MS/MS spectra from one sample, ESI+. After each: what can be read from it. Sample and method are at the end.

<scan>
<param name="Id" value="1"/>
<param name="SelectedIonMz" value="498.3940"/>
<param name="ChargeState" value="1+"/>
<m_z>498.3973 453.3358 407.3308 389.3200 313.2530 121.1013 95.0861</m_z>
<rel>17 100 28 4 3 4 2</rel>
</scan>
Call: Composition C32H52NO3+; not identified further. Estimated probability 0.94. RT 6.3 min.
Peaks:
  389.3200 = C29H41+
  407.3308 = C29H43O+ loss of C3H9NO2
  453.3358 = C30H45O3+ loss of C2H7N
  498.3973 = C32H52NO3+ (precursor)

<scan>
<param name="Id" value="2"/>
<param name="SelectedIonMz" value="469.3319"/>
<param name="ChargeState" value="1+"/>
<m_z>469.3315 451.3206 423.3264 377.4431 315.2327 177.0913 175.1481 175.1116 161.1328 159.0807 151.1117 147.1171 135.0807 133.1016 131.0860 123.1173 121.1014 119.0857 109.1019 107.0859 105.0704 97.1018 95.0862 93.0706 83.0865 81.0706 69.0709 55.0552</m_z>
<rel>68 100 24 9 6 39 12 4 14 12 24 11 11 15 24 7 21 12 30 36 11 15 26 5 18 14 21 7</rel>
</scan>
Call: Composition C30H45O4+; not identified further. Estimated probability 1.00. RT 6.3 min.
Peaks:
  55.0552 = C4H7+
  69.0709 = C5H9+
  81.0706 = C6H9+
  83.0865 = C6H11+
  93.0706 = C7H9+
  95.0862 = C7H11+
  97.1018 = C7H13+
  105.0704 = C8H9+
  107.0859 = C8H11+
  109.1019 = C8H13+
  119.0857 = C9H11+
  123.1173 = C9H15+
  131.0860 = C10H11+
  135.0807 = C9H11O+
  151.1117 = C10H15O+
  159.0807 = C11H11O+
  161.1328 = C12H17+
  175.1116 = C12H15O+
  175.1481 = C13H19+
  177.0913 = C11H13O2+
  315.2327 = C21H31O2+
  423.3264 = C29H43O2+ loss of CH2O2
  451.3206 = C30H43O3+ loss of H2O
  469.3315 = C30H45O4+ (precursor)

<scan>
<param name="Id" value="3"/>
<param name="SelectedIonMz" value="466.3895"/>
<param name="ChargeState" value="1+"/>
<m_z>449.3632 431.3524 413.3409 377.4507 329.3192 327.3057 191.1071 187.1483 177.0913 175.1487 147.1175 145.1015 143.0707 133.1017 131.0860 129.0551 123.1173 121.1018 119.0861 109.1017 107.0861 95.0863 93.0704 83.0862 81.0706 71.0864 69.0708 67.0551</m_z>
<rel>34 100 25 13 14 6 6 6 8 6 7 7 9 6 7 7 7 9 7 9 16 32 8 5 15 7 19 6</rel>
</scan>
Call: Composition C28H52NO4+; not identified further. Estimated probability 0.98. RT 6.3 min.
Peaks:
  67.0551 = C5H7+
  69.0708 = C5H9+
  71.0864 = C5H11+
  81.0706 = C6H9+
  83.0862 = C6H11+
  93.0704 = C7H9+
  95.0863 = C7H11+
  107.0861 = C8H11+
  109.1017 = C8H13+
  119.0861 = C9H11+
  123.1173 = C9H15+
  129.0551 = C6H9O3+
  131.0860 = C10H11+
  143.0707 = C7H11O3+
  145.1015 = C11H13+
  175.1487 = C13H19+
  177.0913 = C11H13O2+
  187.1483 = C14H19+
  191.1071 = C12H15O2+
  329.3192 = C24H41+
  413.3409 = C28H45O2+ loss of 2 H2O + NH3
  431.3524 = C28H47O3+ loss of H2O + NH3
  449.3632 = C28H49O4+ loss of NH3

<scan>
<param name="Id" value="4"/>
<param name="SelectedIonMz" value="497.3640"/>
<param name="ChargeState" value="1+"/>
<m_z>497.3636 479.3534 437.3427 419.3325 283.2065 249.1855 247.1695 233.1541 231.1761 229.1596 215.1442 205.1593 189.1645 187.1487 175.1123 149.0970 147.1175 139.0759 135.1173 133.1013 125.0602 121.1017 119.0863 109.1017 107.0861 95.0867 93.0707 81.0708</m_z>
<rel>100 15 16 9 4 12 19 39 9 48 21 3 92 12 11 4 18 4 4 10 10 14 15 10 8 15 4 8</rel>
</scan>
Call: Composition C32H49O4+; not identified further. Estimated probability 1.00. RT 6.4 min.
Peaks:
  81.0708 = C6H9+
  93.0707 = C7H9+
  95.0867 = C7H11+
  107.0861 = C8H11+
  109.1017 = C8H13+
  119.0863 = C9H11+
  125.0602 = C7H9O2+
  139.0759 = C8H11O2+
  149.0970 = C10H13O+
  175.1123 = C12H15O+
  187.1487 = C14H19+
  189.1645 = C14H21+
  215.1442 = C15H19O+
  229.1596 = C16H21O+
  231.1761 = C16H23O+
  233.1541 = C15H21O2+
  247.1695 = C16H23O2+
  249.1855 = C16H25O2+
  419.3325 = C30H43O+ loss of C2H6O3
  437.3427 = C30H45O2+ loss of C2H4O2
  479.3534 = C32H47O3+ loss of H2O
  497.3636 = C32H49O4+ (precursor)

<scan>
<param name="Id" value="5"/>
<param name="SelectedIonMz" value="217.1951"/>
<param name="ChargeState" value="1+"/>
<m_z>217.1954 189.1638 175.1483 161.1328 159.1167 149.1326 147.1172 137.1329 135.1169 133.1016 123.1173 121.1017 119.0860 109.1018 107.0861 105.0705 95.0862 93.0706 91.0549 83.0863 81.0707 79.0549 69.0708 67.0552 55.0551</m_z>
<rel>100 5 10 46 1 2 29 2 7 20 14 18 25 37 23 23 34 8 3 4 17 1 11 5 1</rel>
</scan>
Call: Composition C16H25+; not identified further. Estimated probability 1.00. RT 6.4 min.
Peaks:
  67.0552 = C5H7+
  69.0708 = C5H9+
  81.0707 = C6H9+
  83.0863 = C6H11+
  91.0549 = C7H7+
  93.0706 = C7H9+
  95.0862 = C7H11+
  105.0705 = C8H9+
  107.0861 = C8H11+
  109.1018 = C8H13+
  119.0860 = C9H11+ loss of C7H14
  123.1173 = C9H15+ loss of C7H10
  137.1329 = C10H17+ loss of C6H8
  149.1326 = C11H17+ loss of C5H8
  161.1328 = C12H17+ loss of C4H8
  175.1483 = C13H19+ loss of C3H6
  189.1638 = C14H21+ loss of C2H4
  217.1954 = C16H25+ (precursor)

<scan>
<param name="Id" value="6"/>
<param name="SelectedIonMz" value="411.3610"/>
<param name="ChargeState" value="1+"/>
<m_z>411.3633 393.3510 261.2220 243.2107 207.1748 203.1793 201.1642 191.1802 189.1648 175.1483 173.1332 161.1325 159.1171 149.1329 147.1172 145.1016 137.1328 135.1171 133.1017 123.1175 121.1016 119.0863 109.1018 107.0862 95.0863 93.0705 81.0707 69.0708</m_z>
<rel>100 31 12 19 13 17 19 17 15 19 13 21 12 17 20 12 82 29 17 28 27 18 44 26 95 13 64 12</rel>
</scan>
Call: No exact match. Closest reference: Betulin, C=C(C)C1CCC2(CO)CCC3(C)C(CCC4C5(C)CCC(O)C(C)(C)C5CCC43C)C12 ([M+H-H2O]+ 425.3778), shifted by -14.0157 (-CH2). 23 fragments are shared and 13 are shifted. Ion formula C29H47O+. The link is tentative. RT 6.4 min.
Peaks:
  69.0708 = C5H9+
  81.0707 = C6H9+
  93.0705 = C7H9+
  95.0863 = C7H11+
  107.0862 = C8H11+
  109.1018 = C8H13+
  119.0863 = C9H11+
  123.1175 = C9H15+
  137.1328 = C10H17+
  145.1016 = C11H13+
  149.1329 = C11H17+
  159.1171 = C12H15+
  161.1325 = C12H17+
  173.1332 = C13H17+
  175.1483 = C13H19+
  189.1648 = C14H21+
  191.1802 = C14H23+
  201.1642 = C15H21+
  203.1793 = C15H23+
  243.2107 = C18H27+
  261.2220 = C18H29O+
  393.3510 = C29H45+ loss of H2O
  411.3633 = C29H47O+ (precursor)

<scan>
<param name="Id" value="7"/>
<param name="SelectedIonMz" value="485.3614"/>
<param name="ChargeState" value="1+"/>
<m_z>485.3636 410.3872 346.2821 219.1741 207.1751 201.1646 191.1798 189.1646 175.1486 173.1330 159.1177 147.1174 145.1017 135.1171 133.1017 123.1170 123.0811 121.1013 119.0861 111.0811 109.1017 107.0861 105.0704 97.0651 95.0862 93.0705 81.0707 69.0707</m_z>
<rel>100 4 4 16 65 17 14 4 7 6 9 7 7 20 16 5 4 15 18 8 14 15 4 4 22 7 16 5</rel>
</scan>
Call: Composition C31H49O4+; not identified further. Likely class: Prenol lipids. Estimated probability 1.00. RT 6.4 min.
Peaks:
  69.0707 = C5H9+
  81.0707 = C6H9+
  93.0705 = C7H9+
  95.0862 = C7H11+
  97.0651 = C6H9O+
  105.0704 = C8H9+
  107.0861 = C8H11+
  109.1017 = C8H13+
  111.0811 = C7H11O+
  119.0861 = C9H11+
  123.0811 = C8H11O+
  123.1170 = C9H15+
  145.1017 = C11H13+
  159.1177 = C12H15+
  173.1330 = C13H17+
  175.1486 = C13H19+
  189.1646 = C14H21+
  191.1798 = C14H23+
  201.1646 = C15H21+
  207.1751 = C14H23O+
  219.1741 = C15H23O+
  485.3636 = C31H49O4+ (precursor)

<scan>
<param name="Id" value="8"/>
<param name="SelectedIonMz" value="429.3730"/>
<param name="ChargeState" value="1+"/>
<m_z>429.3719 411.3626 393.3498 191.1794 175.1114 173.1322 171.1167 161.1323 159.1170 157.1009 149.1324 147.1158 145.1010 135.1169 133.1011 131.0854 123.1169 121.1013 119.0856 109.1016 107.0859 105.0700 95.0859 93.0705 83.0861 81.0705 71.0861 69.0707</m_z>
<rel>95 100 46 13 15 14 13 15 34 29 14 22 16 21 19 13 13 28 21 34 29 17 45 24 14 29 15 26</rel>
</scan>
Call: Composition C29H49O2+; not identified further. Likely class: Steroids and steroid derivatives. Estimated probability 0.99. RT 6.5 min.
Peaks:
  69.0707 = C5H9+
  71.0861 = C5H11+
  81.0705 = C6H9+
  83.0861 = C6H11+
  93.0705 = C7H9+
  95.0859 = C7H11+
  105.0700 = C8H9+
  107.0859 = C8H11+
  109.1016 = C8H13+
  119.0856 = C9H11+
  123.1169 = C9H15+
  131.0854 = C10H11+
  145.1010 = C11H13+
  149.1324 = C11H17+
  157.1009 = C12H13+
  159.1170 = C12H15+
  161.1323 = C12H17+
  171.1167 = C13H15+
  173.1322 = C13H17+
  175.1114 = C12H15O+
  191.1794 = C14H23+
  411.3626 = C29H47O+ loss of H2O
  429.3719 = C29H49O2+ (precursor)

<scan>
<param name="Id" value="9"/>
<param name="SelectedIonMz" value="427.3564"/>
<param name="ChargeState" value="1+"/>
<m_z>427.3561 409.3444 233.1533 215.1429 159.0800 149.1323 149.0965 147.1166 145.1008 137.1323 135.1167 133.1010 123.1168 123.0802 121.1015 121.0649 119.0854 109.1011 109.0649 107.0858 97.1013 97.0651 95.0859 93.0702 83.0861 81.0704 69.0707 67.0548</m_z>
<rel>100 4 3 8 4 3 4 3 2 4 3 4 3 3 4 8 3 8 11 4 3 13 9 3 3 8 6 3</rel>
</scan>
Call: Composition C29H47O2+; not identified further. Likely class: Steroids and steroid derivatives. Estimated probability 1.00. RT 6.5 min.
Peaks:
  67.0548 = C5H7+
  69.0707 = C5H9+
  81.0704 = C6H9+
  83.0861 = C6H11+
  93.0702 = C7H9+
  95.0859 = C7H11+
  97.0651 = C6H9O+
  97.1013 = C7H13+
  107.0858 = C8H11+
  109.0649 = C7H9O+
  109.1011 = C8H13+
  119.0854 = C9H11+
  121.0649 = C8H9O+
  123.0802 = C8H11O+
  123.1168 = C9H15+
  137.1323 = C10H17+
  145.1008 = C11H13+
  149.0965 = C10H13O+
  149.1323 = C11H17+
  159.0800 = C11H11O+
  215.1429 = C15H19O+
  233.1533 = C15H21O2+
  427.3561 = C29H47O2+ (precursor)

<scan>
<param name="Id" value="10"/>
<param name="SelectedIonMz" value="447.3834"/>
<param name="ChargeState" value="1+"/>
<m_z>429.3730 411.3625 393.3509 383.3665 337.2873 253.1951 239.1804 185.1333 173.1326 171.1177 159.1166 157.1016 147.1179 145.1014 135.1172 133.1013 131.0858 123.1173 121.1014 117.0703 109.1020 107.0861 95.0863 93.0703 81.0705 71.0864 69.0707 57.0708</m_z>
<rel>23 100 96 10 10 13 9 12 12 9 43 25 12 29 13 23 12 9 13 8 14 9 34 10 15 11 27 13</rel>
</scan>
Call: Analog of cholestan-6-oxo-3,5-diol (LMST01010126) (CC(C)CCCC(C)C1CCC2C3CC(=O)C4(O)CC(O)CCC4(C)C3CCC12C); mass difference +28.0313, +C2H4. (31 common, 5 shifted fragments) That gives C29H50O3 ([M+H]+). The formula is firmer than the structure. RT 6.5 min.
Peaks:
  57.0708 = C4H9+
  69.0707 = C5H9+
  71.0864 = C5H11+
  81.0705 = C6H9+
  93.0703 = C7H9+
  95.0863 = C7H11+
  107.0861 = C8H11+
  109.1020 = C8H13+
  123.1173 = C9H15+
  131.0858 = C10H11+
  145.1014 = C11H13+
  157.1016 = C12H13+
  159.1166 = C12H15+
  171.1177 = C13H15+
  173.1326 = C13H17+
  185.1333 = C14H17+
  239.1804 = C18H23+
  383.3665 = C28H47+ loss of CH2O2 + H2O
  393.3509 = C29H45+ loss of 3 H2O
  411.3625 = C29H47O+ loss of 2 H2O
  429.3730 = C29H49O2+ loss of H2O

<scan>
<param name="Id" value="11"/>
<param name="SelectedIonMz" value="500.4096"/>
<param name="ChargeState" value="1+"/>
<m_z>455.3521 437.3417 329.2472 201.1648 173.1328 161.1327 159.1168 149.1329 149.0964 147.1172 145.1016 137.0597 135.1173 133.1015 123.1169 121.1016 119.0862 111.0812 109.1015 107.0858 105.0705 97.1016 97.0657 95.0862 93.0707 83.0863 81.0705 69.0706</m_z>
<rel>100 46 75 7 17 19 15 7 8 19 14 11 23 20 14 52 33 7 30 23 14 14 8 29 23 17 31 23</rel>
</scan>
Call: Composition C32H54NO3+; not identified further. Estimated probability 0.98. RT 6.5 min.
Peaks:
  69.0706 = C5H9+
  81.0705 = C6H9+
  83.0863 = C6H11+
  93.0707 = C7H9+
  95.0862 = C7H11+
  97.0657 = C6H9O+
  97.1016 = C7H13+
  105.0705 = C8H9+
  107.0858 = C8H11+
  109.1015 = C8H13+
  111.0812 = C7H11O+
  119.0862 = C9H11+
  123.1169 = C9H15+
  137.0597 = C8H9O2+
  145.1016 = C11H13+
  149.0964 = C10H13O+
  149.1329 = C11H17+
  159.1168 = C12H15+
  161.1327 = C12H17+
  173.1328 = C13H17+
  201.1648 = C15H21+
  329.2472 = C22H33O2+
  437.3417 = C30H45O2+ loss of C2H9NO
  455.3521 = C30H47O3+ loss of C2H7N

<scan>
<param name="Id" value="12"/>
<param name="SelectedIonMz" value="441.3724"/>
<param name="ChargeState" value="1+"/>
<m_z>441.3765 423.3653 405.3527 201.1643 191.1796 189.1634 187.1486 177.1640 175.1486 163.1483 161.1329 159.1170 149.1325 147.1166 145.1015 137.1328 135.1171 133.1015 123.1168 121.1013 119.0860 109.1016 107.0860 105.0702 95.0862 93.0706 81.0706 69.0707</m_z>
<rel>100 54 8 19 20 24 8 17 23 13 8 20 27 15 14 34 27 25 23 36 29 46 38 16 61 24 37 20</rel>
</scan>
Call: Ion C30H49O2+, likely [M+H]+ of C30H48O2; structure open. Likely class: Prenol lipids. Estimated probability 0.80. RT 6.5 min.
Peaks:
  69.0707 = C5H9+
  81.0706 = C6H9+
  93.0706 = C7H9+
  95.0862 = C7H11+
  105.0702 = C8H9+
  107.0860 = C8H11+
  109.1016 = C8H13+
  119.0860 = C9H11+
  123.1168 = C9H15+
  137.1328 = C10H17+
  145.1015 = C11H13+
  149.1325 = C11H17+
  159.1170 = C12H15+
  161.1329 = C12H17+
  163.1483 = C12H19+
  175.1486 = C13H19+
  177.1640 = C13H21+
  187.1486 = C14H19+
  189.1634 = C14H21+
  191.1796 = C14H23+
  201.1643 = C15H21+
  405.3527 = C30H45+ loss of 2 H2O
  423.3653 = C30H47O+ loss of H2O
  441.3765 = C30H49O2+ (precursor)
Chance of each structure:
  Soyaspongenol C, CC1(C)C=CC2(C)CCC3(C)C(=CCC4C5(C)CCC(O)C(C)(CO)C5CCC43C)C2C1 as [M+H]+, p=20%
  soyasapogenol B, CC1(C)CC(O)C2(C)CCC3(C)C(=CCC4C5(C)CCC(O)C(C)(CO)C5CCC43C)C2C1 as [M+H-H2O]+, p=8%
  CC1C(=O)CCC2C1(C)CCC1C2(C)CCC2(C)C3CC(C)(CO)CCC3(CO)CCC12C as [M+H-H2O]+, p=3%
  not listed, p=69%

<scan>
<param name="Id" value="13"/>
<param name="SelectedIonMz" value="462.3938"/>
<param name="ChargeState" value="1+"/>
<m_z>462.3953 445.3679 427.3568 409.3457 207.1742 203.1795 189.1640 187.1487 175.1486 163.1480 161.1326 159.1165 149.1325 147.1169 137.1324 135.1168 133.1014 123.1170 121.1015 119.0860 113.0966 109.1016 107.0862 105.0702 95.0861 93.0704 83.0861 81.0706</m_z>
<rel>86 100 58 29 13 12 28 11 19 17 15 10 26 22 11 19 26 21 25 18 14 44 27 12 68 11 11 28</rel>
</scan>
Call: Composition C29H52NO3+; not identified further. Estimated probability 1.00. RT 6.6 min.
Peaks:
  81.0706 = C6H9+
  83.0861 = C6H11+
  93.0704 = C7H9+
  95.0861 = C7H11+
  105.0702 = C8H9+
  107.0862 = C8H11+
  109.1016 = C8H13+
  113.0966 = C7H13O+
  119.0860 = C9H11+
  123.1170 = C9H15+
  137.1324 = C10H17+
  149.1325 = C11H17+
  159.1165 = C12H15+
  161.1326 = C12H17+
  163.1480 = C12H19+
  175.1486 = C13H19+
  187.1487 = C14H19+
  189.1640 = C14H21+
  203.1795 = C15H23+
  207.1742 = C14H23O+
  409.3457 = C29H45O+ loss of 2 H2O + NH3
  427.3568 = C29H47O2+ loss of H2O + NH3
  445.3679 = C29H49O3+ loss of NH3
  462.3953 = C29H52NO3+ (precursor)

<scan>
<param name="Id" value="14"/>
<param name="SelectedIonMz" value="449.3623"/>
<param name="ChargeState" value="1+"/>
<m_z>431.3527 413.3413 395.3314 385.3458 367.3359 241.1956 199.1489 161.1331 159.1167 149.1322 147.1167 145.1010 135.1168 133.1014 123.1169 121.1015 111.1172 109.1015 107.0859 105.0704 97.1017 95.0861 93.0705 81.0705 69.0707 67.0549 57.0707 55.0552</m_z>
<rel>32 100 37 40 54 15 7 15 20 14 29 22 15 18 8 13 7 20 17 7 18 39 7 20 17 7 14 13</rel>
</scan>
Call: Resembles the [M+H]+ spectrum of cholestan-6-oxo-3,5-diol (LMST01010126) (CC(C)CCCC(C)C1CCC2C3CC(=O)C4(O)CC(O)CCC4(C)C3CCC12C, m/z 419.3520); the precursor differs by +CH2O. 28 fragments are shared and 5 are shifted. So [M+H]+ of C28H48O4. The formula is firmer than the structure. RT 6.7 min.
Peaks:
  55.0552 = C4H7+
  57.0707 = C4H9+
  69.0707 = C5H9+
  81.0705 = C6H9+
  93.0705 = C7H9+
  95.0861 = C7H11+
  97.1017 = C7H13+
  105.0704 = C8H9+
  107.0859 = C8H11+
  109.1015 = C8H13+
  111.1172 = C8H15+
  123.1169 = C9H15+
  145.1010 = C11H13+
  149.1322 = C11H17+
  159.1167 = C12H15+
  161.1331 = C12H17+
  199.1489 = C15H19+
  385.3458 = C27H45O+ loss of CH2O2 + H2O
  395.3314 = C28H43O+ loss of 3 H2O
  413.3413 = C28H45O2+ loss of 2 H2O
  431.3527 = C28H47O3+ loss of H2O

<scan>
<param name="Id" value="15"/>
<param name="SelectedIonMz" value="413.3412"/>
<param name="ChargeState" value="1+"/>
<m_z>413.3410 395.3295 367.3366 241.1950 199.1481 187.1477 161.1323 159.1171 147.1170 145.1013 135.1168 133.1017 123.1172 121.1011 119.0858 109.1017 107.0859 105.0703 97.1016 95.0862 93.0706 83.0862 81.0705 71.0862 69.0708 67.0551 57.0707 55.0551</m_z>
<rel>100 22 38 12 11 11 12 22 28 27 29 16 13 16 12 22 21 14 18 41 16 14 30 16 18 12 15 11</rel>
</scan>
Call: Tentative composition C28H45O2+. Likely class: Steroids and steroid derivatives. Estimated probability 0.74. RT 6.7 min.
Peaks:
  55.0551 = C4H7+
  57.0707 = C4H9+
  67.0551 = C5H7+
  69.0708 = C5H9+
  71.0862 = C5H11+
  81.0705 = C6H9+
  83.0862 = C6H11+
  93.0706 = C7H9+
  95.0862 = C7H11+
  97.1016 = C7H13+
  105.0703 = C8H9+
  107.0859 = C8H11+
  109.1017 = C8H13+
  119.0858 = C9H11+
  123.1172 = C9H15+
  145.1013 = C11H13+
  159.1171 = C12H15+
  161.1323 = C12H17+
  187.1477 = C14H19+
  199.1481 = C15H19+
  241.1950 = C18H25+
  367.3366 = C27H43+ loss of CH2O2
  395.3295 = C28H43O+ loss of H2O
  413.3410 = C28H45O2+ (precursor)

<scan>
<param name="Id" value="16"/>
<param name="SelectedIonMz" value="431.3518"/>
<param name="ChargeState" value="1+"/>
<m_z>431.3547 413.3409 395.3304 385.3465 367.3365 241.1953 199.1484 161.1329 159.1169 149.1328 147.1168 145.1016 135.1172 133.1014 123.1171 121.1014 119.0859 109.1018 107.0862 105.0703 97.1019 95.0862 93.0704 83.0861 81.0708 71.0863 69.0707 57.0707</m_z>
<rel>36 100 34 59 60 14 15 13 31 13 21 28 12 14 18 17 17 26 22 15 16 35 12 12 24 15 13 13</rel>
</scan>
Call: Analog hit: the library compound | CC(C)CCCC(C)C1CCC2C3CC4OC45CC(O)CCC5(C)C3CCC12C | [M+H]+ | delta +27.9949 | +CO. 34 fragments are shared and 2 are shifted. That gives C28H46O3 ([M+H]+). The scaffold is a hypothesis. Co-elutes with scan 14, which gives this ion as a fragment: possibly formed in the source. RT 6.7 min.
Peaks:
  69.0707 = C5H9+
  71.0863 = C5H11+
  81.0708 = C6H9+
  83.0861 = C6H11+
  93.0704 = C7H9+
  95.0862 = C7H11+
  97.1019 = C7H13+
  105.0703 = C8H9+
  107.0862 = C8H11+
  109.1018 = C8H13+
  119.0859 = C9H11+
  123.1171 = C9H15+
  145.1016 = C11H13+
  149.1328 = C11H17+
  159.1169 = C12H15+
  161.1329 = C12H17+
  199.1484 = C15H19+
  241.1953 = C18H25+
  367.3365 = C27H43+ loss of CH2O2 + H2O
  385.3465 = C27H45O+ loss of CH2O2
  395.3304 = C28H43O+ loss of 2 H2O
  413.3409 = C28H45O2+ loss of H2O
  431.3547 = C28H47O3+ (precursor)

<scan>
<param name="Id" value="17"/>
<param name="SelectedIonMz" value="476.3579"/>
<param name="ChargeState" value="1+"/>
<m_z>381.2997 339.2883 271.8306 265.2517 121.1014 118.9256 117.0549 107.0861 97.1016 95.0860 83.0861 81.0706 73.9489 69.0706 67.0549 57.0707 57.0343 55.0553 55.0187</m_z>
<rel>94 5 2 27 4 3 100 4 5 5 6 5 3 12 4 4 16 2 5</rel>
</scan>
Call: Ion C25H50NO7+, likely [M+NH4]+ of C25H46O7; structure open. Estimated probability 0.96. RT 6.7 min.
Peaks:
  55.0187 = C3H3O+
  57.0343 = C3H5O+
  57.0707 = C4H9+
  69.0706 = C5H9+
  81.0706 = C6H9+
  83.0861 = C6H11+
  95.0860 = C7H11+
  97.1016 = C7H13+
  117.0549 = C5H9O3+
  265.2517 = C18H33O+
  339.2883 = C21H39O3+
  381.2997 = C23H41O4+ loss of C2H9NO3
Chance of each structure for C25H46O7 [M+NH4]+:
  CCCCCCCCCCCCCCCC(CC(=O)OC(CO)COC(C)=O)OC(C)=O, p=9%
  not listed, p=91%

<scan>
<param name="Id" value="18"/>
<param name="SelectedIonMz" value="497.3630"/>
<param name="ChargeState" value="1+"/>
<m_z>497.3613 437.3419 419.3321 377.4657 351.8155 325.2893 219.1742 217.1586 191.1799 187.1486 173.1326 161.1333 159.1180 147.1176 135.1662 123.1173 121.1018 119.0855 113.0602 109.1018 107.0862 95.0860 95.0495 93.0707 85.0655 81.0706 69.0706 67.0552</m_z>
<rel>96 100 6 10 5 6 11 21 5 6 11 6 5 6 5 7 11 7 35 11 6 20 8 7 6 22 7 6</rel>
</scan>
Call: Composition C32H49O4+; not identified further. Estimated probability 1.00. RT 6.7 min.
Peaks:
  67.0552 = C5H7+
  69.0706 = C5H9+
  81.0706 = C6H9+
  85.0655 = C5H9O+
  93.0707 = C7H9+
  95.0495 = C6H7O+
  95.0860 = C7H11+
  107.0862 = C8H11+
  109.1018 = C8H13+
  113.0602 = C6H9O2+
  119.0855 = C9H11+
  123.1173 = C9H15+
  159.1180 = C12H15+
  161.1333 = C12H17+
  173.1326 = C13H17+
  187.1486 = C14H19+
  191.1799 = C14H23+
  217.1586 = C15H21O+
  219.1742 = C15H23O+
  325.2893 = C24H37+
  419.3321 = C30H43O+ loss of C2H6O3
  437.3419 = C30H45O2+ loss of C2H4O2
  497.3613 = C32H49O4+ (precursor)

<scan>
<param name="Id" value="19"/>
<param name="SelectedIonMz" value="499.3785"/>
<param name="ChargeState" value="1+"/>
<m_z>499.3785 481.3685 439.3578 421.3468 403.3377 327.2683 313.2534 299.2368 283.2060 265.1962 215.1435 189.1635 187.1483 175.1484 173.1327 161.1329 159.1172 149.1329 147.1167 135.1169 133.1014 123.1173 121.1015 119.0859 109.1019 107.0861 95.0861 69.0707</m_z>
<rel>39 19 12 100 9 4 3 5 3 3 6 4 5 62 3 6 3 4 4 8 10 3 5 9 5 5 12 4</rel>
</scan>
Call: Composition C32H51O4+; not identified further. Estimated probability 1.00. RT 6.8 min.
Peaks:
  95.0861 = C7H11+
  107.0861 = C8H11+
  109.1019 = C8H13+
  119.0859 = C9H11+
  161.1329 = C12H17+
  175.1484 = C13H19+
  187.1483 = C14H19+
  189.1635 = C14H21+
  215.1435 = C15H19O+
  299.2368 = C21H31O+
  403.3377 = C30H43+ loss of C2H8O4
  421.3468 = C30H45O+ loss of C2H6O3
  439.3578 = C30H47O2+ loss of C2H4O2
  481.3685 = C32H49O3+ loss of H2O
  499.3785 = C32H51O4+ (precursor)

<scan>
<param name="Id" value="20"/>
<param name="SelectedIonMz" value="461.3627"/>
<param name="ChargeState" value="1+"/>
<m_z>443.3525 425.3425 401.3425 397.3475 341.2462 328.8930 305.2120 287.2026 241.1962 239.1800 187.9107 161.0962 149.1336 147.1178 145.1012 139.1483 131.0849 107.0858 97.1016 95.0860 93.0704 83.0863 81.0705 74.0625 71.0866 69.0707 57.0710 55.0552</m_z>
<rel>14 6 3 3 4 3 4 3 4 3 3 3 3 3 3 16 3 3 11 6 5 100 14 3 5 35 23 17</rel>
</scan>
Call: Composition C29H49O4+; not identified further. Estimated probability 1.00. RT 6.8 min.
Peaks:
  55.0552 = C4H7+
  57.0710 = C4H9+
  69.0707 = C5H9+
  71.0866 = C5H11+
  81.0705 = C6H9+
  83.0863 = C6H11+
  93.0704 = C7H9+
  95.0860 = C7H11+
  97.1016 = C7H13+
  139.1483 = C10H19+
  425.3425 = C29H45O2+ loss of 2 H2O
  443.3525 = C29H47O3+ loss of H2O

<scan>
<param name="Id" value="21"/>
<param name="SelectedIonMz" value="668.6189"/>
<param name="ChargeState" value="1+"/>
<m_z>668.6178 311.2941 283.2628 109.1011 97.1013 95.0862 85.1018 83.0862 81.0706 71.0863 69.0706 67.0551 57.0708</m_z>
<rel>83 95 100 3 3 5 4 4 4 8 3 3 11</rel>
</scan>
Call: Tentative composition C41H82NO5+. RT 6.8 min.
Peaks:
  57.0708 = C4H9+
  71.0863 = C5H11+
  81.0706 = C6H9+
  85.1018 = C6H13+
  95.0862 = C7H11+
  283.2628 = C18H35O2+
  311.2941 = C20H39O2+
  668.6178 = C41H82NO5+ (precursor)

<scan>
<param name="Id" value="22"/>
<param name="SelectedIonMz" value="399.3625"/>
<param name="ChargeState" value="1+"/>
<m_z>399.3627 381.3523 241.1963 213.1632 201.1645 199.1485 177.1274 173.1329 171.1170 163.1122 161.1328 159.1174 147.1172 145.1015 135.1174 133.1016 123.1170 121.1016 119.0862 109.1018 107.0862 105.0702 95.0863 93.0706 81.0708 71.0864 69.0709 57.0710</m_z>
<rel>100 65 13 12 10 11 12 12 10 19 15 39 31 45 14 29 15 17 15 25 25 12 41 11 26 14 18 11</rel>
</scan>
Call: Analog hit: 7alpha-Hydroxycholesterol | CC(C)CCCC(C)C1CCC2C3C(O)C=C4CC(O)CCC4(C)C3CCC12C | [M+H-H2O]+ | delta +14.0157 | +CH2. (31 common, 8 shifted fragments) That gives C28H47O+. Reads as one more CH2 (methylated form or homolog). The formula is firmer than the structure. RT 6.9 min.
Peaks:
  57.0710 = C4H9+
  69.0709 = C5H9+
  71.0864 = C5H11+
  81.0708 = C6H9+
  93.0706 = C7H9+
  95.0863 = C7H11+
  105.0702 = C8H9+
  107.0862 = C8H11+
  109.1018 = C8H13+
  119.0862 = C9H11+
  123.1170 = C9H15+
  145.1015 = C11H13+
  159.1174 = C12H15+
  161.1328 = C12H17+
  171.1170 = C13H15+
  173.1329 = C13H17+
  177.1274 = C12H17O+
  199.1485 = C15H19+
  201.1645 = C15H21+
  213.1632 = C16H21+
  241.1963 = C18H25+
  381.3523 = C28H45+ loss of H2O
  399.3627 = C28H47O+ (precursor)

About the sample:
Sample origin: Cerbera manghas
Acquired on: Q Exactive
Material: leaves
Method: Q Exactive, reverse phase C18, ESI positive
Extract: ethyl acetate (100%)
Project: sdiv ecometabolomics toydataset
